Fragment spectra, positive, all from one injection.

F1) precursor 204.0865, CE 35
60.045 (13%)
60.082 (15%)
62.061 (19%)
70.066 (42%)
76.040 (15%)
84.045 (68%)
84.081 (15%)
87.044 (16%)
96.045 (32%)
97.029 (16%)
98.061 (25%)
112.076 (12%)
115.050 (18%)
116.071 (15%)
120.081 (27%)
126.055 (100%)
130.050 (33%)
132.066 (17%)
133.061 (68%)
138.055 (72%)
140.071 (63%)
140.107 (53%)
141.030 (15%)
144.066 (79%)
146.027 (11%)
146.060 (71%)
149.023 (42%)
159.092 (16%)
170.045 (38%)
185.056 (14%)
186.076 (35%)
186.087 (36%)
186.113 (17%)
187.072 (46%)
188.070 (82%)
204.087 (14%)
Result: The ion is C8H14NO5+. tR 7.4 min.
Annotated peaks: 204.087 = precursor; 186.076 = C8H12NO4+ (H2O lost); 170.045 = C7H8NO4+ (CH6O lost); 144.066 = C6H10NO3+ (C2H4O2 lost); 140.071 = C7H10NO2+ (CH2O2 + H2O lost); 138.055 = C7H8NO2+ (CH6O3 lost); 132.066 = C5H10NO3+ (C3H4O2 lost); 130.050 = C5H8NO3+ (C3H6O2 lost); 126.055 = C6H8NO2+ (C2H6O3 lost); 116.071 = C5H10NO2+ (C3H4O3 lost); 112.076 = C6H10NO+ (C2H4O4 lost); 98.061 = C5H8NO+; 97.029 = C5H5O2+; 96.045 = C5H6NO+; 87.044 = C4H7O2+; 84.081 = C5H10N+; 84.045 = C4H6NO+; 76.040 = C2H6NO2+; 70.066 = C4H8N+; 62.061 = C2H8NO+; 60.082 = C3H10N+; 60.045 = C2H6NO+

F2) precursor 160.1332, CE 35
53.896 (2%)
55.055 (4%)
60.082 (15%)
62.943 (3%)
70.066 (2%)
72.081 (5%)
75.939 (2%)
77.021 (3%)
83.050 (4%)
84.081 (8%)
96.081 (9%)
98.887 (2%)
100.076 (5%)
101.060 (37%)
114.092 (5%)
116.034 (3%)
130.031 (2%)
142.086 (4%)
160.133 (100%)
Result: The ion is C8H18NO2+. tR 7.4 min.
Annotated peaks: 160.133 = precursor; 114.092 = C6H12NO+ (C2H6O lost); 101.060 = C5H9O2+ (C3H9N lost); 100.076 = C5H10NO+ (C3H8O lost); 96.081 = C6H10N+ (C2H8O2 lost); 84.081 = C5H10N+ (C3H8O2 lost); 83.050 = C5H7O+ (C3H11NO lost); 72.081 = C4H10N+ (C4H8O2 lost); 70.066 = C4H8N+ (C4H10O2 lost); 60.082 = C3H10N+; 55.055 = C4H7+

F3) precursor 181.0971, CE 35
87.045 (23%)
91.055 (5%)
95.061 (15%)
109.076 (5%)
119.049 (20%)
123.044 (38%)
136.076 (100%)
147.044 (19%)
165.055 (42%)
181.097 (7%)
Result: The ion is C9H13N2O2+. tR 7.4 min.
Annotated peaks: 181.097 = precursor; 136.076 = C8H10NO+ (CH3NO lost); 123.044 = C7H7O2+ (C2H6N2 lost); 119.049 = C8H7O+ (CH6N2O lost); 109.076 = C6H9N2+ (C3H4O2 lost); 95.061 = C5H7N2+ (C4H6O2 lost); 91.055 = C7H7+ (C2H6N2O2 lost); 87.045 = C4H7O2+ (C5H6N2 lost)

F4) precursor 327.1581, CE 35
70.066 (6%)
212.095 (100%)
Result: Not annotated. tR 7.4 min.

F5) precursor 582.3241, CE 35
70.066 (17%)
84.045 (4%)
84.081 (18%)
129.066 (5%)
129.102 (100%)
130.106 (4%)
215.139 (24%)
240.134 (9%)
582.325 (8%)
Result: Likely formula C26H43N7O8 ([M+H]+, ion C26H44N7O8+). Likely class: Polypeptides. tR 7.4 min.
Annotated peaks: 582.325 = precursor; 240.134 = C11H18N3O3+; 215.139 = C10H19N2O3+; 129.102 = C6H13N2O+; 129.066 = C5H9N2O2+; 84.081 = C5H10N+; 84.045 = C4H6NO+; 70.066 = C4H8N+
Chance of each structure for C26H43N7O8 [M+H]+: 0.21 CC(C)C(NC(=O)C1CCCN1C(=O)C(CCCCN)NC(=O)C(CCC(N)=O)NC(=O)C1CCC(=O)N1)C(=O)O (in silico); 0.79 other

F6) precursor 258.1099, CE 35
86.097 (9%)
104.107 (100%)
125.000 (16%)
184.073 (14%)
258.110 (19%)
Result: Putatively Glycero-3-phosphocholine (C8H20NO6P, [M+H]+): C(OP(=O)([O-])OCC[N+](C)(C)C)C(O)CO No standard was run, so an isomer is possible. tR 7.4 min.
Annotated peaks: 258.110 = precursor; 184.073 = C5H15NO4P+ (C3H6O2 lost); 125.000 = C2H6O4P+; 104.107 = C5H14NO+; 86.097 = C5H12N+

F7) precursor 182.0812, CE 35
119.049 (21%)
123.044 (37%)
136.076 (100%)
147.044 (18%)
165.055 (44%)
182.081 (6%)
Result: [M+H]+, C9H11NO3, c1cc(CC(N)C(=O)O)ccc1O, Tyrosine [level 2]. tR 7.4 min.
Annotated peaks: 182.081 = precursor; 165.055 = C9H9O3+ (NH3 lost); 147.044 = C9H7O2+ (H2O + NH3 lost); 136.076 = C8H10NO+ (CH2O2 lost); 123.044 = C7H7O2+ (C2H5NO lost); 119.049 = C8H7O+ (CH5NO2 lost)

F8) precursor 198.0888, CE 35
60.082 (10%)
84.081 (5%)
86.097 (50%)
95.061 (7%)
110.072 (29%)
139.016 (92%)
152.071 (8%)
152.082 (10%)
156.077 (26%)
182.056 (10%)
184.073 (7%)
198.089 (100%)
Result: Likely formula C8H17NO2 ([M+K]+, ion C8H17KNO2+). Another ion of the same compound would help confirm this. tR 7.4 min.
Annotated peaks: 198.089 = precursor; 184.073 = C7H15KNO2+ (CH2 lost); 139.016 = C5H8KO2+ (C3H9N lost); 86.097 = C5H12N+; 84.081 = C5H10N+; 60.082 = C3H10N+

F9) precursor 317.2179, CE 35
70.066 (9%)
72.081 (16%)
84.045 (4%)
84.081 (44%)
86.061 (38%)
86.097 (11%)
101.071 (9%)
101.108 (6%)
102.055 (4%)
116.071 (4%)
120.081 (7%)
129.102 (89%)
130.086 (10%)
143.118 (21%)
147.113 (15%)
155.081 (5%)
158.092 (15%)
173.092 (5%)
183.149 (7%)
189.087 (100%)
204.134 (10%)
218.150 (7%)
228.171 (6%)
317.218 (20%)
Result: Likely formula C14H28N4O4 ([M+H]+, ion C14H29N4O4+). tR 7.4 min.
Annotated peaks: 317.218 = precursor; 228.171 = C11H22N3O2+ (C3H7NO2 lost); 218.150 = C9H20N3O3+ (C5H9NO lost); 204.134 = C8H18N3O3+; 189.087 = C7H13N2O4+; 183.149 = C10H19N2O+; 173.092 = C7H13N2O3+; 158.092 = C6H12N3O2+; 155.081 = C7H11N2O2+; 147.113 = C6H15N2O2+; 143.118 = C7H15N2O+; 130.086 = C6H12NO2+; 129.102 = C6H13N2O+; 120.081 = C8H10N+; 116.071 = C5H10NO2+; 102.055 = C4H8NO2+; 101.108 = C5H13N2+; 101.071 = C4H9N2O+; 86.097 = C5H12N+; 86.061 = C4H8NO+; 84.081 = C5H10N+; 84.045 = C4H6NO+; 72.081 = C4H10N+; 70.066 = C4H8N+

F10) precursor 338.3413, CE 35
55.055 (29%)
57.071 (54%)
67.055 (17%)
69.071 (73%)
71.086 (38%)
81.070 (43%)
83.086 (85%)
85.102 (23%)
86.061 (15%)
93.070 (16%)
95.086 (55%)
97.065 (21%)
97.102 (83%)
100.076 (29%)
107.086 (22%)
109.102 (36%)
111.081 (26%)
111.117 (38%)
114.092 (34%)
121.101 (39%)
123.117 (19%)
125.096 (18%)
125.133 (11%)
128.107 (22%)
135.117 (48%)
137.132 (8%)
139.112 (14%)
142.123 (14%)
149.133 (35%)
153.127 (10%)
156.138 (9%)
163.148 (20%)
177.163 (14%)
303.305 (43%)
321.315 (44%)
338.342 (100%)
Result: The ion is C22H44NO+. tR 7.5 min.
Annotated peaks: 338.342 = precursor; 321.315 = C22H41O+ (NH3 lost); 303.305 = C22H39+ (H2O + NH3 lost); 177.163 = C13H21+; 163.148 = C12H19+; 156.138 = C9H18NO+; 153.127 = C10H17O+; 149.133 = C11H17+; 142.123 = C8H16NO+; 139.112 = C9H15O+; 137.132 = C10H17+; 135.117 = C10H15+; 128.107 = C7H14NO+; 125.133 = C9H17+; 125.096 = C8H13O+; 123.117 = C9H15+; 121.101 = C9H13+; 114.092 = C6H12NO+; 111.117 = C8H15+; 111.081 = C7H11O+; 109.102 = C8H13+; 107.086 = C8H11+; 100.076 = C5H10NO+; 97.102 = C7H13+; 97.065 = C6H9O+; 95.086 = C7H11+; 93.070 = C7H9+; 86.061 = C4H8NO+; 85.102 = C6H13+; 83.086 = C6H11+; 81.070 = C6H9+; 71.086 = C5H11+; 69.071 = C5H9+; 67.055 = C5H7+; 57.071 = C4H9+; 55.055 = C4H7+

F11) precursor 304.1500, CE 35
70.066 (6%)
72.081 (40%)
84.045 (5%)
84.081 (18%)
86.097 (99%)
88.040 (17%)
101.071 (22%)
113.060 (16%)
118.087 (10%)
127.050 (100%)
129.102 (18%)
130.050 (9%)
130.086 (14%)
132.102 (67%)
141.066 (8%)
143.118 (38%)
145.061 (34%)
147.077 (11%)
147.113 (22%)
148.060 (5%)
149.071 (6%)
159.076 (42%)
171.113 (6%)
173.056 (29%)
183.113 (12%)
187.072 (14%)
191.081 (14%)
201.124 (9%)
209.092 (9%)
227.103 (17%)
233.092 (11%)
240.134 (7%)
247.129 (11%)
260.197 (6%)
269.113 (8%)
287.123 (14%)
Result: Likely formula C12H21N3O6 ([M+H]+, ion C12H22N3O6+). tR 7.5 min.
Annotated peaks: 269.113 = C12H17N2O5+ (H2O + NH3 lost); 247.129 = C10H19N2O5+ (C2H3NO lost); 240.134 = C11H18N3O3+ (CH2O2 + H2O lost); 233.092 = C12H13N2O3+ (H9NO3 lost); 227.103 = C10H15N2O4+ (C2H7NO2 lost); 209.092 = C10H13N2O3+ (C2H9NO3 lost); 201.124 = C9H17N2O3+; 191.081 = C10H11N2O2+; 187.072 = C7H11N2O4+; 183.113 = C9H15N2O2+; 173.056 = C6H9N2O4+; 171.113 = C8H15N2O2+; 159.076 = C6H11N2O3+; 149.071 = C8H9N2O+; 148.060 = C5H10NO4+; 147.113 = C6H15N2O2+; 147.077 = C5H11N2O3+; 145.061 = C5H9N2O3+; 143.118 = C7H15N2O+; 141.066 = C6H9N2O2+; 132.102 = C6H14NO2+; 130.086 = C6H12NO2+; 130.050 = C5H8NO3+; 129.102 = C6H13N2O+; 127.050 = C5H7N2O2+; 118.087 = C5H12NO2+; 113.060 = C6H9O2+; 101.071 = C4H9N2O+; 88.040 = C3H6NO2+; 86.097 = C5H12N+; 84.081 = C5H10N+; 84.045 = C4H6NO+; 72.081 = C4H10N+; 70.066 = C4H8N+

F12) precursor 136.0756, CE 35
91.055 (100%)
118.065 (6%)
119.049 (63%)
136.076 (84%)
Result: The ion is C8H10NO+. Possibly formed in the source. tR 7.5 min.
Annotated peaks: 136.076 = precursor; 119.049 = C8H7O+ (NH3 lost); 118.065 = C8H8N+ (H2O lost); 91.055 = C7H7+ (CH3NO lost)

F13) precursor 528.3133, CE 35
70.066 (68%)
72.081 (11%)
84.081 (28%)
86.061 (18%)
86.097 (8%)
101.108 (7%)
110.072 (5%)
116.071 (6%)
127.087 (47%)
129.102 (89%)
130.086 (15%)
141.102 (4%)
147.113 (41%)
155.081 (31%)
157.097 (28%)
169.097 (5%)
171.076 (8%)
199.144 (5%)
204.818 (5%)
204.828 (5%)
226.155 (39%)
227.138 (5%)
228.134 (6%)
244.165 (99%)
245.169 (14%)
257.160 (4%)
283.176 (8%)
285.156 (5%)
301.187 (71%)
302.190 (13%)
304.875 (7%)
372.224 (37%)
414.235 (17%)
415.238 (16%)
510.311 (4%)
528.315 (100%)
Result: Likely formula C23H41N7O7 ([M+H]+, ion C23H42N7O7+). Likely class: Polypeptides. tR 7.5 min.
Annotated peaks: 528.315 = precursor; 414.235 = C18H32N5O6+; 301.187 = C11H23N7O3+•; 285.156 = C12H21N4O4+; 283.176 = C12H27O7+; 244.165 = C11H22N3O3+; 226.155 = C11H20N3O2+; 199.144 = C10H19N2O2+; 171.076 = C7H11N2O3+; 169.097 = C8H13N2O2+; 157.097 = C7H13N2O2+; 155.081 = C7H11N2O2+; 147.113 = C6H15N2O2+; 141.102 = C7H13N2O+; 130.086 = C6H12NO2+; 129.102 = C6H13N2O+; 127.087 = C6H11N2O+; 116.071 = C5H10NO2+; 110.072 = C5H8N3+; 101.108 = C5H13N2+; 86.097 = C5H12N+; 86.061 = C4H8NO+; 84.081 = C5H10N+; 72.081 = C4H10N+; 70.066 = C4H8N+

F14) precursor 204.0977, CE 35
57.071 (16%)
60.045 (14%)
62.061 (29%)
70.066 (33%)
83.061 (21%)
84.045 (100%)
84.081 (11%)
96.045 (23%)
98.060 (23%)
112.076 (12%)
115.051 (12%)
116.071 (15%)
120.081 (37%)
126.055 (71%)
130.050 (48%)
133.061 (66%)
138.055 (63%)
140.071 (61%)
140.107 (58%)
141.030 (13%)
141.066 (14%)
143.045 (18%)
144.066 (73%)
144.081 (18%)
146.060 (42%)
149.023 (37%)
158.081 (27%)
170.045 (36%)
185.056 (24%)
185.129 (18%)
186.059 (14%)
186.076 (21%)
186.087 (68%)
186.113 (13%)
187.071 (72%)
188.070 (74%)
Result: Likely formula C7H13N3O4 ([M+H]+, ion C7H14N3O4+). tR 7.5 min.
Annotated peaks: 187.071 = C7H11N2O4+ (NH3 lost); 186.087 = C7H12N3O3+ (H2O lost); 144.066 = C6H10NO3+ (CH4N2O lost); 143.045 = C5H7N2O3+ (C2H7NO lost); 141.066 = C6H9N2O2+ (CH5NO2 lost); 141.030 = C5H5N2O3+ (C2H9NO lost); 133.061 = C4H9N2O3+ (C3H5NO lost); 130.050 = C5H8NO3+ (C2H6N2O lost); 126.055 = C6H8NO2+ (CH6N2O2 lost); 116.071 = C5H10NO2+ (C2H4N2O2 lost); 115.051 = C4H7N2O2+ (C3H7NO2 lost); 112.076 = C6H10NO+ (CH4N2O3 lost); 98.060 = C5H8NO+; 96.045 = C5H6NO+; 84.081 = C5H10N+; 84.045 = C4H6NO+; 83.061 = C4H7N2+; 70.066 = C4H8N+; 62.061 = C2H8NO+; 60.045 = C2H6NO+; 57.071 = C4H9+

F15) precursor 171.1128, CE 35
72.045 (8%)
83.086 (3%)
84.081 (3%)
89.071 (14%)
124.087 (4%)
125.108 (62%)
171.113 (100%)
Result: Likely formula C8H14N2O2 ([M+H]+, ion C8H15N2O2+). tR 7.5 min.
Annotated peaks: 171.113 = precursor; 125.108 = C7H13N2+ (CH2O2 lost); 89.071 = C3H9N2O+ (C5H6O lost); 84.081 = C5H10N+ (C3H5NO2 lost); 83.086 = C6H11+ (C2H4N2O2 lost); 72.045 = C3H6NO+ (C5H9NO lost)

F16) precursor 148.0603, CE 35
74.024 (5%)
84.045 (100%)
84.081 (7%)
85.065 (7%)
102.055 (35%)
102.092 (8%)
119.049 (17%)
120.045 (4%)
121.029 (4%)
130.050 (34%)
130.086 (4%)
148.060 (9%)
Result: The ion is C5H10NO4+. Possibly formed in the source. tR 7.5 min.
Annotated peaks: 148.060 = precursor; 130.050 = C5H8NO3+ (H2O lost); 102.055 = C4H8NO2+ (CH2O2 lost); 84.045 = C4H6NO+ (CH2O2 + H2O lost); 74.024 = C2H4NO2+ (C3H6O2 lost)

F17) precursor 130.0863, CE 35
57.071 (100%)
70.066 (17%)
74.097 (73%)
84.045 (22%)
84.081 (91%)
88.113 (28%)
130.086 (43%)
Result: Likely formula C6H11NO2 ([M+H]+, ion C6H12NO2+). tR 7.5 min.
Annotated peaks: 130.086 = precursor; 84.081 = C5H10N+ (CH2O2 lost); 84.045 = C4H6NO+ (C2H6O lost); 74.097 = C4H12N+ (C2O2 lost); 70.066 = C4H8N+ (C2H4O2 lost); 57.071 = C4H9+ (C2H3NO2 lost)
Chance of each structure for C6H11NO2 [M+H]+: 0.04 2-iminohexanoic acid, CCCCC(=N)C(=O)O; 0.04 2-imino-3-methylpentanoic acid, CCC(C)C(=N)C(=O)O; 0.03 Pipecolic acid, O=C(O)C1CCCCN1; 0.89 other

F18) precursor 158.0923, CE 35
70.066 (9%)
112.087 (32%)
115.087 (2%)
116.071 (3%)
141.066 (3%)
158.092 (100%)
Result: The ion is C6H12N3O2+. Likely class: Carboxylic acids and derivatives. tR 7.5 min.
Annotated peaks: 158.092 = precursor; 141.066 = C6H9N2O2+ (NH3 lost); 116.071 = C5H10NO2+ (CH2N2 lost); 115.087 = C5H11N2O+ (HNCO lost); 112.087 = C5H10N3+ (CH2O2 lost); 70.066 = C4H8N+ (C2H4N2O2 lost)

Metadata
Organism: Bacteroides thetaiotaomicron
Instrument: Thermo Q-Exactive HF
Preparation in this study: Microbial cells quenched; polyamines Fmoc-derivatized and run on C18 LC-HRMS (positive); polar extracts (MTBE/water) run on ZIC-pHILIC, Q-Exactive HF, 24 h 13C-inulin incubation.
Study design: Stable isotope-resolved metabolomics of polyamine biosynthesis by gut microbes. Fecal microbes from healthy humans and mice, and single Bacteroides strains, were incubated anaerobically with 13C-labelled inulin. Human and mouse microbiomes are compared.
Time: 24 h
Treatment: 13C-labelled inulin tracer
Strain: ATCC 29148
Material: microbial cells
Method: HILIC-HRMS
Study: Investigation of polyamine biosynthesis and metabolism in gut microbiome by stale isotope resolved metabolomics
